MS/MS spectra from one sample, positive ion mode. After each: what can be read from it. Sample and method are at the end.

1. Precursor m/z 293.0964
Large [>15%]: [132.065 [C5H10NO3+ (loss of C5H7NO5)], 160.061 [C6H10NO4+ (*CCN(CC(=O)O)CC(=O)O)]]
Small [<15%]: [56.049 [C3H6N+], 60.044 [C2H6NO+], 88.040 [C3H6NO2+], 102.050, 114.054 [C5H8NO2+ (loss of C5H9NO6)], 151.077, 160.109, 161.085, 247.087, 249.000, 271.108]
Result: C10H16N2O8, seen as [M+H]+. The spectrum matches EDTA, O=C(O)CN(CCN(CC(=O)O)CC(=O)O)CC(=O)O (MSI level 2). Class: Organic acids and derivatives > Carboxylic acids and derivatives. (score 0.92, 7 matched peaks).

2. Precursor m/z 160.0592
Large [>15%]: [56.050 [C3H6N+ (loss of C3H4O4)], 60.045 [C2H6NO+ (loss of C4H4O3)], 70.064 [C4H8N+ (loss of C2H2O4)], 74.059 [C3H8NO+ (loss of C3H2O3)], 86.060 [C4H8NO+ (loss of C2H2O3)], 88.039 [C3H6NO2+ (loss of C3H4O2)], 114.054 [C5H8NO2+ (loss of CH2O2)], 132.065 [C5H10NO3+ (loss of CO)]]
Small [<15%]: [42.034 [C2H4N+ (loss of C4H6O4)], 45.034 [C2H5O+ (loss of C4H5NO3)], 56.078, 58.064 [C3H8N+ (loss of C3H2O4)], 101.047, 101.069, 116.930, 132.039]
Result: The ion is C6H10NO4+. Likely class: Carboxylic acids and derivatives. (p = 0.99).

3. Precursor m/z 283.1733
Large [>15%]: [45.034 [C2H5O+], 89.059 [C4H9O2+ (*CCOCCO)], 133.085 [C6H13O3+ (*CCOCCOCCO)]]
Small [<15%]: [44.050, 57.034, 66.907, 121.097, 125.096 [C8H13O+ (loss of C4H14O6)], 149.132 [C11H17+ (loss of CH10O7)], 171.014, 171.051, 177.086, 185.165, 241.099, 242.221, 264.908, 265.049]
Result: Best structure, with high confidence: Hexaethylene glycol, OCCOCCOCCOCCOCCOCCO (C12H26O7, [M+H]+). (p = 0.93).
Candidates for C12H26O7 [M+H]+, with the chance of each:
- Hexaethylene glycol, OCCOCCOCCOCCOCCOCCO (93%)
- none of these (7%)

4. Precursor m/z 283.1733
Large [>15%]: [45.034 [C2H5O+], 89.060 [C4H9O2+ (*CCOCCO)], 133.085 [C6H13O3+ (*CCOCCOCCO)], 177.086]
Small [<15%]: [42.033, 58.891, 71.048 [C4H7O+], 87.043 [C4H7O2+ (loss of C8H20O5)], 89.088, 131.068, 135.078, 155.025, 163.107, 221.187, 237.198, 265.138]
Result: Best structure, with high confidence: Hexaethylene glycol, OCCOCCOCCOCCOCCOCCO (C12H26O7, [M+H]+). Likely class: Organooxygen compounds. (p = 0.93).
Candidates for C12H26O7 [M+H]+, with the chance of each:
- Hexaethylene glycol, OCCOCCOCCOCCOCCOCCO (93%)
- none of these (7%)

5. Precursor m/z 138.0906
Large [>15%]: [41.039 [C3H5+ (loss of C5H7NO)], 95.073, 120.081 [C8H10N+ (loss of H2O)], 121.089, 138.091 [C8H12NO+ precursor]]
Small [<15%]: [56.051, 72.081 [C4H10N+ (loss of C4H2O)], 77.039 [C6H5+ (loss of C2H7NO)], 79.056, 91.053 [C7H7+ (loss of CH5NO)], 95.105, 96.066, 96.081 [C6H10N+ (loss of C2H2O)], 103.055, 110.097 [C7H12N+ (loss of CO)]]
Result: C8H12NO+; most likely C8H11NO as [M+H]+. No structure assigned. (p = 0.72).
Candidates, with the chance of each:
- 2,4,6-Trimethylpyridine 1-oxide, Cc1cc(C)[n+]([O-])c(C)c1 as [M+H]+ (25%)
- 1-hydroxy-2,4,5-trimethylpyridin-1-ium, Cc1cc(C)[n+](O)cc1C as [M]+ (13%)
- 1-hydroxy-2,3,6-trimethylpyridin-1-ium, Cc1ccc(C)[n+](O)c1C as [M]+ (9%)
- 1-hydroxy-2,3,4-trimethylpyridin-1-ium, Cc1cc[n+](O)c(C)c1C as [M]+ (7%)
- 2,3,5-trimethyl-1-oxidopyridin-1-ium, Cc1cc(C)c(C)[n+]([O-])c1 as [M+H]+ (4%)
- none of these (42%)

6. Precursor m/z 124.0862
Large [>15%]: [42.034 [C2H4N+ (loss of C4H6N2)], 83.059 [C4H7N2+ (loss of C2H3N)], 107.060 [C6H7N2+ (loss of NH3)], 124.086 [C6H10N3+ precursor]]
Small [<15%]: [53.037, 66.033, 68.012, 106.064]
Result: The ion is C6H10N3+. (p = 1.00).

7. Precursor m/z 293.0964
Large [>15%]: [132.066 [C5H10NO3+ (loss of C5H7NO5)], 160.060 [C6H10NO4+ (*CCN(CC(=O)O)CC(=O)O)]]
Small [<15%]: [56.050 [C3H6N+], 60.045 [C2H6NO+], 86.059 [C4H8NO+], 88.040 [C3H6NO2+], 89.041, 102.055 [C4H8NO2+ (loss of C6H9NO6)], 114.054 [C5H8NO2+ (loss of C5H9NO6)], 134.047, 164.067, 249.049]
Result: [M+H]+, C10H16N2O8, O=C(O)CN(CCN(CC(=O)O)CC(=O)O)CC(=O)O, EDTA [level 2]. Belongs to Carboxylic acids and derivatives. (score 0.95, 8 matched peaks).

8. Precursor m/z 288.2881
Large [>15%]: [43.054 [C3H7+], 57.071 [C4H9+], 71.087 [C5H11+], 72.044 [C3H6NO+], 106.085 [C4H12NO2+ (loss of C13H26)], 166.096, 214.121, 215.139, 288.288 [C17H38NO2+ precursor]]
Small [<15%]: [45.044, 69.066, 70.063, 128.069, 155.026, 166.130, 180.040, 228.230, 253.156]
Result: The ion is C17H38NO2+. (p = 0.92).
Candidates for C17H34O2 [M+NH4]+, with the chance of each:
- Methyl hexadecanoate, CCCCCCCCCCCCCCCC(=O)OC (30%)
- FA 17:0, CCCCCCCCCCCCCCCCC(=O)O (10%)
- none of these (60%)

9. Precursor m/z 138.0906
Large [>15%]: [121.088, 138.091 [C8H12NO+ precursor]]
Small [<15%]: [42.033, 43.015, 69.046, 80.062, 91.053 [C7H7+ (loss of CH5NO)], 93.068, 95.071, 96.041, 106.066 [C7H8N+ (loss of CH4O)], 109.051, 110.093, 120.080 [C8H10N+ (loss of H2O)], 135.842]
Result: C8H12NO+; most likely C8H11NO as [M+H]+. No structure assigned. (p = 0.71).
Candidates, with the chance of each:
- 2,4,6-Trimethylpyridine 1-oxide, Cc1cc(C)[n+]([O-])c(C)c1 as [M+H]+ (25%)
- 1-hydroxy-2,4,5-trimethylpyridin-1-ium, Cc1cc(C)[n+](O)cc1C as [M]+ (13%)
- 1-hydroxy-2,3,6-trimethylpyridin-1-ium, Cc1ccc(C)[n+](O)c1C as [M]+ (9%)
- 1-hydroxy-2,3,4-trimethylpyridin-1-ium, Cc1cc[n+](O)c(C)c1C as [M]+ (7%)
- 2,3,5-trimethyl-1-oxidopyridin-1-ium, Cc1cc(C)c(C)[n+]([O-])c1 as [M+H]+ (4%)
- none of these (42%)

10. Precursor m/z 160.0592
Large [>15%]: [45.034 [C2H5O+ (loss of C4H5NO3)], 56.050 [C3H6N+ (loss of C3H4O4)], 60.044 [C2H6NO+ (loss of C4H4O3)], 70.066 [C4H8N+ (loss of C2H2O4)], 74.060 [C3H8NO+ (loss of C3H2O3)], 86.061 [C4H8NO+ (loss of C2H2O3)], 88.040 [C3H6NO2+ (loss of C3H4O2)], 102.056 [C4H8NO2+ (loss of C2H2O2)], 114.056 [C5H8NO2+ (loss of CH2O2)]]
Small [<15%]: [42.034 [C2H4N+ (loss of C4H6O4)], 45.056, 56.077, 58.026, 60.072, 87.934, 101.048, 115.085, 132.061]
Result: The ion is C6H10NO4+. Likely class: Carboxylic acids and derivatives. (p = 0.99).

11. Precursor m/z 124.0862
Large [>15%]: [42.035 [C2H4N+ (loss of C4H6N2)], 83.060 [C4H7N2+ (loss of C2H3N)], 124.088 [C6H10N3+ precursor]]
Small [<15%]: [55.053, 68.980, 79.055, 83.095, 106.065, 107.060]
Result: The ion is C6H10N3+. (p = 1.00).

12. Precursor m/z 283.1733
Large [>15%]: [45.034 [C2H5O+], 89.059 [C4H9O2+ (*CCOCCO)]]
Small [<15%]: [43.055 [C3H7+], 45.060, 73.039, 81.070 [C6H9+], 89.102, 133.084, 146.027, 177.087, 193.878]
Result: Best structure, with high confidence: Hexaethylene glycol, OCCOCCOCCOCCOCCOCCO (C12H26O7, [M+H]+). Likely class: Organooxygen compounds. (p = 0.95).
Candidates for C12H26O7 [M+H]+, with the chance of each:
- Hexaethylene glycol, OCCOCCOCCOCCOCCOCCO (95%)
- none of these (5%)

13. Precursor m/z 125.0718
Large [>15%]: [42.035 [C2H4N+ (loss of C4H5NO)], 84.045 [C4H6NO+ (loss of C2H3N)], 125.069 [C6H9N2O+ precursor]]
Small [<15%]: [41.039 [C3H5+ (loss of C3H4N2O)], 43.018 [C2H3O+ (loss of C4H6N2)], 80.058, 107.060 [C6H7N2+ (loss of H2O)]]
Result: The ion is C6H9N2O+. (p = 0.92).

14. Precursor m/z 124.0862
Large [>15%]: [42.034 [C2H4N+ (loss of C4H6N2)], 83.060 [C4H7N2+ (loss of C2H3N)], 107.063, 124.086 [C6H10N3+ precursor]]
Small [<15%]: [42.058, 43.032, 66.034 [C4H4N+ (loss of C2H6N2)], 69.046, 79.053, 81.068, 96.070, 106.063, 109.050]
Result: The ion is C6H10N3+. (p = 1.00).

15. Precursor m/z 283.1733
Large [>15%]: [45.034 [C2H5O+], 89.059 [C4H9O2+ (*CCOCCO)], 133.085 [C6H13O3+ (*CCOCCOCCO)], 177.088]
Small [<15%]: [87.046, 89.109, 97.101 [C7H13+ (loss of C5H14O7)], 111.046, 134.089, 151.148 [C11H19+ (loss of CH8O7)], 164.069, 255.071, 266.096]
Result: Best structure, with high confidence: Hexaethylene glycol, OCCOCCOCCOCCOCCOCCO (C12H26O7, [M+H]+). Likely class: Organooxygen compounds. (p = 0.94).
Candidates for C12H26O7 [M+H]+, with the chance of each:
- Hexaethylene glycol, OCCOCCOCCOCCOCCOCCO (94%)
- none of these (6%)

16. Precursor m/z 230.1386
Large [>15%]: [66.033 [C4H4N+ (loss of C8H12N4)], 82.066 [C5H8N+ (loss of C7H8N4)], 107.059 [C6H7N2+ (loss of C6H9N3)], 124.087 [C6H10N3+ (loss of C6H6N2)], 230.139 [C12H16N5+ precursor]]
Small [<15%]: [41.039 [C3H5+ (loss of C9H11N5)], 42.033 [C2H4N+ (loss of C10H12N4)], 44.048, 56.057, 62.057, 80.050 [C5H6N+ (loss of C7H10N4)], 84.959, 109.040, 124.129, 148.084, 149.080 [C7H9N4+ (loss of C5H7N)], 172.087 [C10H10N3+ (loss of C2H6N2)], 213.069]
Result: The ion is C12H16N5+. Likely class: Diazines. (p = 0.94).

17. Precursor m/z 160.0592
Large [>15%]: [42.034 [C2H4N+ (loss of C4H6O4)], 45.034 [C2H5O+ (loss of C4H5NO3)], 56.050 [C3H6N+ (loss of C3H4O4)], 60.045 [C2H6NO+ (loss of C4H4O3)], 74.060 [C3H8NO+ (loss of C3H2O3)], 86.060 [C4H8NO+ (loss of C2H2O3)], 88.039 [C3H6NO2+ (loss of C3H4O2)], 114.055 [C5H8NO2+ (loss of CH2O2)], 132.065 [C5H10NO3+ (loss of CO)]]
Small [<15%]: [42.058, 58.027 [C2H4NO+ (loss of C4H6O3)], 58.063, 70.029 [C3H4NO+ (loss of C3H6O3)], 70.064, 72.054, 74.097, 102.054 [C4H8NO2+ (loss of C2H2O2)], 104.070]
Result: The ion is C6H10NO4+. (p = 0.99).

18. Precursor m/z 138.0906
Large [>15%]: [43.018 [C2H3O+ (loss of C6H9N)], 79.055 [C6H7+ (loss of C2H5NO)], 95.072, 121.089, 138.090 [C8H12NO+ precursor]]
Small [<15%]: [43.052, 77.037, 80.045, 93.069 [C7H9+ (loss of CH3NO)], 94.064 [C6H8N+ (loss of C2H4O)], 96.079 [C6H10N+ (loss of C2H2O)], 97.077, 104.053, 108.081 [C7H10N+ (loss of CH2O)], 120.081 [C8H10N+ (loss of H2O)], 120.109, 122.061 [C7H8NO+ (loss of CH4)], 123.078]
Result: C8H12NO+; most likely C8H11NO as [M+H]+. No structure assigned. (p = 0.71).
Candidates, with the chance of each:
- 2,4,6-Trimethylpyridine 1-oxide, Cc1cc(C)[n+]([O-])c(C)c1 as [M+H]+ (25%)
- 1-hydroxy-2,4,5-trimethylpyridin-1-ium, Cc1cc(C)[n+](O)cc1C as [M]+ (13%)
- 1-hydroxy-2,3,6-trimethylpyridin-1-ium, Cc1ccc(C)[n+](O)c1C as [M]+ (9%)
- 1-hydroxy-2,3,4-trimethylpyridin-1-ium, Cc1cc[n+](O)c(C)c1C as [M]+ (7%)
- 2,3,5-trimethyl-1-oxidopyridin-1-ium, Cc1cc(C)c(C)[n+]([O-])c1 as [M+H]+ (4%)
- none of these (42%)

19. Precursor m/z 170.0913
Large [>15%]: [41.040, 68.048 [C4H6N+ (loss of C3H6N2O2)], 72.044, 95.060 [C5H7N2+ (loss of C2H5NO2)], 96.069, 97.075]
Small [<15%]: [41.069, 57.034, 68.079, 69.070, 83.062 [C4H7N2+ (loss of C3H5NO2)], 95.105, 96.103, 97.119, 109.076 [C6H9N2+ (loss of CH3NO2)], 110.094, 126.104]
Result: Level 3: C7H11N3O2 | [M+H]+ | 3-methylhistidine or isomer | Cn1cncc1CC(N)C(=O)O. (Organic acids and derivatives / Carboxylic acids and derivatives). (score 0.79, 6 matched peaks).

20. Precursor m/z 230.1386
Large [>15%]: [124.086 [C6H10N3+ (loss of C6H6N2)], 148.085 [C8H10N3+ (loss of C4H6N2)], 230.140 [C12H16N5+ precursor]]
Small [<15%]: [42.035 [C2H4N+ (loss of C10H12N4)], 42.055, 43.054 [C3H7+ (loss of C9H9N5)], 82.064 [C5H8N+ (loss of C7H8N4)], 83.060 [C4H7N2+ (loss of C8H9N3)], 84.960, 111.981, 124.130, 148.132, 149.079, 190.097, 202.117]
Result: The ion is C12H16N5+. Likely class: Diazines. (p = 0.94).

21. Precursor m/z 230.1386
Large [>15%]: [124.088 [C6H10N3+ (loss of C6H6N2)], 230.138 [C12H16N5+ precursor]]
Small [<15%]: [42.034 [C2H4N+ (loss of C10H12N4)], 43.055 [C3H7+ (loss of C9H9N5)], 44.050 [C2H6N+ (loss of C10H10N4)], 62.060, 66.032 [C4H4N+ (loss of C8H12N4)], 81.069 [C6H9+ (loss of C6H7N5)], 82.065 [C5H8N+ (loss of C7H8N4)], 107.062, 128.015, 148.084, 148.115, 172.082, 189.114 [C10H13N4+ (loss of C2H3N)], 195.140]
Result: The ion is C12H16N5+. (p = 0.94).

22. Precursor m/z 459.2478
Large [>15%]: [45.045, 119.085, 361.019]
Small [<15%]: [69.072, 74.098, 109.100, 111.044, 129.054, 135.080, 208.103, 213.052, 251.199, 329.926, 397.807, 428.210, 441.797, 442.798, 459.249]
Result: Not annotated.

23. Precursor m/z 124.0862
Large [>15%]: [41.040 [C3H5+ (loss of C3H5N3)], 42.034 [C2H4N+ (loss of C4H6N2)], 79.054, 83.060 [C4H7N2+ (loss of C2H3N)], 106.064, 124.086 [C6H10N3+ precursor]]
Small [<15%]: [66.032 [C4H4N+ (loss of C2H6N2)], 107.057]
Result: The ion is C6H10N3+. (p = 1.00).

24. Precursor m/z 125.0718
Large [>15%]: [42.035 [C2H4N+ (loss of C4H5NO)], 67.030 [C3H3N2+ (loss of C3H6O)], 79.053, 83.059 [C4H7N2+ (loss of C2H2O)], 84.045 [C4H6NO+ (loss of C2H3N)], 97.029, 107.062, 108.063, 108.078, 125.069]
Small [<15%]: [42.060, 53.039 [C4H5+ (loss of C2H4N2O)], 79.087, 83.087, 84.080, 107.080]
Result: The ion is C6H9N2O+. (p = 0.92).

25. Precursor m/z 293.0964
Large [>15%]: [74.059 [C3H8NO+], 88.039 [C3H6NO2+], 132.066 [C5H10NO3+ (loss of C5H7NO5)], 160.060 [C6H10NO4+ (*CCN(CC(=O)O)CC(=O)O)]]
Small [<15%]: [42.033, 60.046 [C2H6NO+], 86.060 [C4H8NO+], 92.112, 102.056 [C4H8NO2+ (loss of C6H9NO6)], 104.057, 114.054 [C5H8NO2+ (loss of C5H9NO6)], 125.080, 131.053, 133.061, 205.044, 219.969, 247.094 [C9H15N2O6+ (loss of CH2O2)], 280.724]
Result: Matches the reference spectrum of EDTA. Formula C10H16N2O8, ion [M+H]+, structure O=C(O)CN(CCN(CC(=O)O)CC(=O)O)CC(=O)O. Belongs to Carboxylic acids and derivatives. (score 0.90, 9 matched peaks).

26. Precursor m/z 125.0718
Large [>15%]: [41.039 [C3H5+ (loss of C3H4N2O)], 42.034 [C2H4N+ (loss of C4H5NO)], 43.017 [C2H3O+ (loss of C4H6N2)], 43.031, 80.048 [C5H6N+ (loss of CH3NO)], 84.045 [C4H6NO+ (loss of C2H3N)], 125.070 [C6H9N2O+ precursor]]
Small [<15%]: [43.054 [C3H7+ (loss of C3H2N2O)], 107.062 [C6H7N2+ (loss of H2O)], 110.082]
Result: The ion is C6H9N2O+. (p = 0.91).

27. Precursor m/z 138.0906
Large [>15%]: [121.088, 138.091 [C8H12NO+ precursor]]
Small [<15%]: [41.038 [C3H5+ (loss of C5H7NO)], 43.018 [C2H3O+ (loss of C6H9N)], 93.069 [C7H9+ (loss of CH3NO)], 94.064 [C6H8N+ (loss of C2H4O)], 95.073, 96.081 [C6H10N+ (loss of C2H2O)], 108.079, 120.046, 120.083, 123.076]
Result: The ion is C8H12NO+. (p = 1.00).
Candidates, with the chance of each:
- 2,4,5-trimethyl-1-oxidopyridin-1-ium, Cc1cc(C)[n+]([O-])cc1C as [M+H]+ (5%)
- 1-hydroxy-2,3,4-trimethylpyridin-1-ium, Cc1cc[n+](O)c(C)c1C as [M]+ (5%)
- 2,4,6-Trimethylpyridine 1-oxide, Cc1cc(C)[n+]([O-])c(C)c1 as [M+H]+ (4%)
- none of these (86%)

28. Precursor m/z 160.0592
Large [>15%]: [42.034 [C2H4N+ (loss of C4H6O4)], 45.034 [C2H5O+ (loss of C4H5NO3)], 56.050 [C3H6N+ (loss of C3H4O4)], 58.029 [C2H4NO+ (loss of C4H6O3)], 60.044 [C2H6NO+ (loss of C4H4O3)], 74.060 [C3H8NO+ (loss of C3H2O3)], 86.060 [C4H8NO+ (loss of C2H2O3)], 88.039 [C3H6NO2+ (loss of C3H4O2)], 102.055 [C4H8NO2+ (loss of C2H2O2)], 114.054 [C5H8NO2+ (loss of CH2O2)], 132.064 [C5H10NO3+ (loss of CO)]]
Small [<15%]: [44.049 [C2H6N+ (loss of C4H4O4)], 69.054, 82.075, 86.022 [C3H4NO2+ (loss of C3H6O2)], 98.960, 101.046, 104.070 [C4H10NO2+ (loss of C2O2)]]
Result: The ion is C6H10NO4+. Likely class: Carboxylic acids and derivatives. (p = 0.99).

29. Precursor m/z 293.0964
Large [>15%]: [132.065 [C5H10NO3+ (loss of C5H7NO5)], 160.060 [C6H10NO4+ (*CCN(CC(=O)O)CC(=O)O)]]
Small [<15%]: [42.034, 56.049 [C3H6N+], 57.051, 60.044 [C2H6NO+], 74.059 [C3H8NO+], 86.060 [C4H8NO+], 88.039 [C3H6NO2+], 95.084, 102.054 [C4H8NO2+ (loss of C6H9NO6)], 104.069, 114.055 [C5H8NO2+ (loss of C5H9NO6)], 116.070, 118.942, 160.112, 217.122]
Result: C10H16N2O8, seen as [M+H]+. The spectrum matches EDTA, O=C(O)CN(CCN(CC(=O)O)CC(=O)O)CC(=O)O (MSI level 2). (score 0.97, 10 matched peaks).

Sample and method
Source: Homo sapiens
Acquired on: 6545 Q-TOF LC/MS
Title: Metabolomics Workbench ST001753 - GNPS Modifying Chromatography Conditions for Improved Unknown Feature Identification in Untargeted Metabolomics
Keywords: GNPS
